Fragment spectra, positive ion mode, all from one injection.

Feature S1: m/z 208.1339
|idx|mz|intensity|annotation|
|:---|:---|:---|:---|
|1|103.0542|0.148|C8H7+|
|2|107.0491|0.035|C7H7O+|
|3|115.0753|0.044|C6H11O2+ (loss of C6H7N)|
|4|131.0493|0.297|C9H7O+ (loss of C3H11NO)|
|5|149.0600|0.196|C9H9O2+ (loss of C3H9N)|
|6|208.1333|1.000|precursor|
ID: Ion formula C12H18NO2+; adduct and structure open. (p = 1.00). RT 0.7 min.

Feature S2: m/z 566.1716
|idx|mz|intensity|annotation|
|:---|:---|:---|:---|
|1|85.0286|0.049|C4H5O2+|
|2|88.9731|0.037||
|3|181.0373|0.082||
|4|196.0606|0.602|C9H10NO4+|
|5|224.0556|1.000|C10H10NO5+|
|6|242.0652|0.177|C10H12NO6+|
ID: Best ion formula, uncertain: C22H32NO16+. (p = 0.82). RT 1.9 min.

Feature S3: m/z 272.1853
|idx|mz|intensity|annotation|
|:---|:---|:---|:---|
|1|81.0701|0.100|C6H9+|
|2|84.0809|0.057|C5H10N+|
|3|111.0442|0.014|C6H7O2+|
|4|115.0389|0.019|C5H7O3+|
|5|119.9995|0.013||
|6|123.1167|0.276|C9H15+|
|7|127.9019|0.014||
|8|139.0582|0.021||
|9|140.1432|0.064|C9H18N+|
|10|166.0496|0.057||
|11|167.0529|0.114||
|12|189.1563|0.015||
|13|240.1595|0.061|C13H22NO3+ (loss of CH4O)|
|14|247.1129|0.017||
|15|253.8991|0.018||
|16|272.1852|1.000|precursor|
ID: C14H26NO4+; most likely C14H25NO4 as [M+H]+. No structure assigned. (p = 0.93). RT 1.9 min.
Ranked candidates for C14H25NO4 [M+H]+: 38% COC(=O)CCC(=O)OC1CC(C)(C)NC(C)(C)C1; 37% CC1(C)CC(OC(=O)CCCC(=O)O)CC(C)(C)N1; 25% other

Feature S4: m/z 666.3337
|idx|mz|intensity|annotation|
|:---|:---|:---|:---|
|1|81.0585|0.034||
|2|111.0440|0.083|C6H7O2+|
|3|155.0705|1.000|C8H11O3+|
|4|164.1997|0.048||
|5|173.0804|0.172|C8H13O4+|
|6|217.1069|0.278|C10H17O5+|
|7|230.9558|0.041||
|8|239.9943|0.038||
|9|356.2187|0.045||
|10|356.3533|0.038||
|11|415.0826|0.039||
|12|470.1519|0.039||
|13|580.4724|0.044||
|14|605.2784|0.057|C28H45O14+ (loss of C2H7NO)|
|15|649.3054|0.406|C30H49O15+ (loss of NH3)|
ID: C30H52NO15+; most likely C30H48O15 as [M+NH4]+. No structure assigned. (p = 0.91). RT 4.5 min.
Ranked candidates for C30H48O15 [M+NH4]+: 21% O=C1CCCCC(=O)OCCOCCOC(=O)CCCCC(=O)OCCOCCOC(=O)CCCCC(=O)OCCOCCO1 (in silico); 79% other

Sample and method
Source: Zea mays, Bacillus subtilis
Mass spectrometer: Q-Exactive
Preparation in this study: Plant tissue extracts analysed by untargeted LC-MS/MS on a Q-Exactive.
Material: root
Time: time point T2
Project: Corn Time Laps II
Keywords: plant microbe interaction, non-targted metabolomics
